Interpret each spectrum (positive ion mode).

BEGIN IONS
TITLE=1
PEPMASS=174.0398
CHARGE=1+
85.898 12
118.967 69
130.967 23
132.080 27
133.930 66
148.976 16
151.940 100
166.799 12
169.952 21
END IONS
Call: Unknown. It comes off at 456 s.

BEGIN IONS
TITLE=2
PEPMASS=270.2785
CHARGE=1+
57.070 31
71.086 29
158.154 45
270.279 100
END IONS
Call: Main product ions: 158.154 C9H20NO+, 57.070 C4H9+. Ion C17H36NO+, likely [M+H]+ of C17H35NO; structure open. It comes off at 471 s.
Candidates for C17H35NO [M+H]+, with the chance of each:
- N,N-bis(2-ethylhexyl)formamide, CCCCC(CC)CN(C=O)CC(CC)CCCC 28%
- N,N-dioctylformamide, CCCCCCCCN(C=O)CCCCCCCC 6%
- N-octylnonanamide, CCCCCCCCNC(=O)CCCCCCCC 4%
- none of these 62%

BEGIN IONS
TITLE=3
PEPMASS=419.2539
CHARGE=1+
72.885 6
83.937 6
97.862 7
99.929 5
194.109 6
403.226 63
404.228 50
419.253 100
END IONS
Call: No annotation. It comes off at 475 s.

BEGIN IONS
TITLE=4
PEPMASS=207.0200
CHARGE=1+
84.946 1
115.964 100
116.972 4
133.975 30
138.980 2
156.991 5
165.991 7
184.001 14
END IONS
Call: Unassigned. It comes off at 494 s.

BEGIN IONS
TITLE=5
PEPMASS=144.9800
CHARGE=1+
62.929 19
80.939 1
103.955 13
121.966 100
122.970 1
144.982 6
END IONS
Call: No annotation. It comes off at 524 s.

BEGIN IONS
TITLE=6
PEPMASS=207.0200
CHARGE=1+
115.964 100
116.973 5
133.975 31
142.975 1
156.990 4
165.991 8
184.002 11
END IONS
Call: Not annotated. It comes off at 528 s.

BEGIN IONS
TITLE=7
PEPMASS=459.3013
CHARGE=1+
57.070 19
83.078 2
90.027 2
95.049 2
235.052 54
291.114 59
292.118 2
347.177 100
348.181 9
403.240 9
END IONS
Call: Assigned ions: 347.177 C20H28O3P+, 291.114 C16H20O3P+, 235.052 C12H12O3P+. Ion C28H44O3P+, likely [M+H]+ of C28H43O3P; structure open. Likely class: Benzene and substituted derivatives. It comes off at 548 s.
Candidates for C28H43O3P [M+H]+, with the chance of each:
- bis(2,4-ditert-butylphenyl) hydrogen phosphite, CC(C)(C)c1ccc(OP(O)Oc2ccc(C(C)(C)C)cc2C(C)(C)C)c(C(C)(C)C)c1 49%
- bis(3,5-ditert-butylphenyl) hydrogen phosphite, CC(C)(C)c1cc(OP(O)Oc2cc(C(C)(C)C)cc(C(C)(C)C)c2)cc(C(C)(C)C)c1 3%
- bis(3,4-ditert-butylphenyl) hydrogen phosphite, CC(C)(C)c1ccc(OP(O)Oc2ccc(C(C)(C)C)c(C(C)(C)C)c2)cc1C(C)(C)C 3%
- none of these 45%

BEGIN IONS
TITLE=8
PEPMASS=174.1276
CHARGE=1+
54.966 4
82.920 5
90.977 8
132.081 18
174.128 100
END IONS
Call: Ion C12H16N+, likely [M+H]+ of C12H15N; structure open. It comes off at 589 s.

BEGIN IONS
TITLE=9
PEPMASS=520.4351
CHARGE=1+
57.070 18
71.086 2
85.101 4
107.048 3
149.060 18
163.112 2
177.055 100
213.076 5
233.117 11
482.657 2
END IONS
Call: Assigned ions: 177.055 C10H9O3+, 57.070 C4H9+. Ion C32H58NO4+, likely [M+NH4]+ of C32H54O4; structure open. It comes off at 603 s.

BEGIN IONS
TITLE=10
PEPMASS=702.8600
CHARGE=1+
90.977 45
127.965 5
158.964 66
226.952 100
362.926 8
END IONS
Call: Unassigned. It comes off at 616 s.

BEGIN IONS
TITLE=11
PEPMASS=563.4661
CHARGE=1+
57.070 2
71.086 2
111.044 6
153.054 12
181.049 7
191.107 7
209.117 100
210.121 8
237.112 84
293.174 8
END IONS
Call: Composition C35H63O5+; not identified further. It comes off at 621 s.

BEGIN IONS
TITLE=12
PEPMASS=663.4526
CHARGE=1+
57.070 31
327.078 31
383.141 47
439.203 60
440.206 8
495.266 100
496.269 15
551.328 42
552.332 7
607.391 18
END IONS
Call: Fragments: 551.328 C34H48O4P+, 495.266 C30H40O4P+, 439.203 C26H32O4P+, 383.141 C22H24O4P+. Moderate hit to Tris(2,4-di-tert-butylphenyl)phosphate, CC(C)(C)c1ccc(OP(=O)(Oc2ccc(C(C)(C)C)cc2C(C)(C)C)Oc2ccc(C(C)(C)C)cc2C(C)(C)C)c(C(C)(C)C)c1; C42H63O4P as [M+H]+. The formula is firmer than the structure. (Organic phosphoric acids and derivatives). It comes off at 636 s.

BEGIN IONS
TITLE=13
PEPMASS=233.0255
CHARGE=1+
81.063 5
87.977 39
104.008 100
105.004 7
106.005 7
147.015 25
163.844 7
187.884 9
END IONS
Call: No confident match or formula. It comes off at 640 s.

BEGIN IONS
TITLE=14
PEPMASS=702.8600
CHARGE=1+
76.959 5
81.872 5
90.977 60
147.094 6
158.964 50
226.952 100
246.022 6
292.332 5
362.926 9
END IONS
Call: No annotation. It comes off at 647 s.

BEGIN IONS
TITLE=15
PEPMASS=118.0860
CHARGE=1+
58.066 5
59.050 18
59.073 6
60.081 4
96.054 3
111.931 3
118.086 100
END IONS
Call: Fragment formulas: 60.081 C3H10N+, 59.050 C3H7O+, 58.066 C3H8N+. Composition C5H12NO2+; not identified further. It comes off at 696 s.
Candidates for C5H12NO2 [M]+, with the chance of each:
- methoxycarbonyl(trimethyl)azanium, COC(=O)[N+](C)(C)C 24%
- C[N+](C)(C)COC=O (in silico) 4%
- none of these 72%

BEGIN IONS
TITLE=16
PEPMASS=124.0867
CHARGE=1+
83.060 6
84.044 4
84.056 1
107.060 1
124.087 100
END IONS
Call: Composition C6H10N3+; not identified further. It comes off at 703 s.

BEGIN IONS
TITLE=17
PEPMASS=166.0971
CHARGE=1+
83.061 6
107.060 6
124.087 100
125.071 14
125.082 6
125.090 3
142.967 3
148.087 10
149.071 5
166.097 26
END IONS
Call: Peaks explained: 149.071 C8H9N2O+, 148.087 C8H10N3+, 125.071 C6H9N2O+, 124.087 C6H10N3+, 107.060 C6H7N2+, 83.061 C4H7N2+. Ion C8H12N3O+, likely [M+H]+ of C8H11N3O; structure open. It comes off at 705 s.
Candidates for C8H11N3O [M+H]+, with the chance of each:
- N-(2,5-dimethylpyrimidin-4-yl)acetamide, CC(=O)Nc1nc(C)ncc1C (in silico) 9%
- CC(=O)Nc1cnc(C)nc1C (in silico) 4%
- CC(=O)Nc1nc(C)cnc1C (in silico) 4%
- none of these 83%

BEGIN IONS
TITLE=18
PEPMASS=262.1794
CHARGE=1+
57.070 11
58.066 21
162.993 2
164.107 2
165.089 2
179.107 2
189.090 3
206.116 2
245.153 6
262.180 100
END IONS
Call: Fragment formulas: 58.066 C3H8N+, 57.070 C4H9+. Composition C16H24NO2+; not identified further. It comes off at 706 s.

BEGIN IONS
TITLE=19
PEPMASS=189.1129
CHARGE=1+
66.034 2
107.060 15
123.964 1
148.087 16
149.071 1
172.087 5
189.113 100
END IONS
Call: Assigned ions: 148.087 C8H10N3+, 107.060 C6H7N2+. Composition C10H13N4+; not identified further. It comes off at 707 s.

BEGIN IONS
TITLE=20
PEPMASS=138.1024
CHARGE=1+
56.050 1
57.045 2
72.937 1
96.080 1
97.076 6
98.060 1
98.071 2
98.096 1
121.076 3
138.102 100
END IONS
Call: Composition C7H12N3+; not identified further. It comes off at 707 s.

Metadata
Acquired on: Q Exactive
Study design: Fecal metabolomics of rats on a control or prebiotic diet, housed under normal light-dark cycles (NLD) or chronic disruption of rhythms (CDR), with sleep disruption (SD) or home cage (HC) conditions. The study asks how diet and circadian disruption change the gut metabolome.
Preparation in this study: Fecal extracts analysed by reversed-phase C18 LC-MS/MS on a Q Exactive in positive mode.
This injection: run type: medium control
Dataset: ONR Primary - Rat - fecal
Keywords: ONR, Stool, metabolomics, sleep, GNPS
Accession: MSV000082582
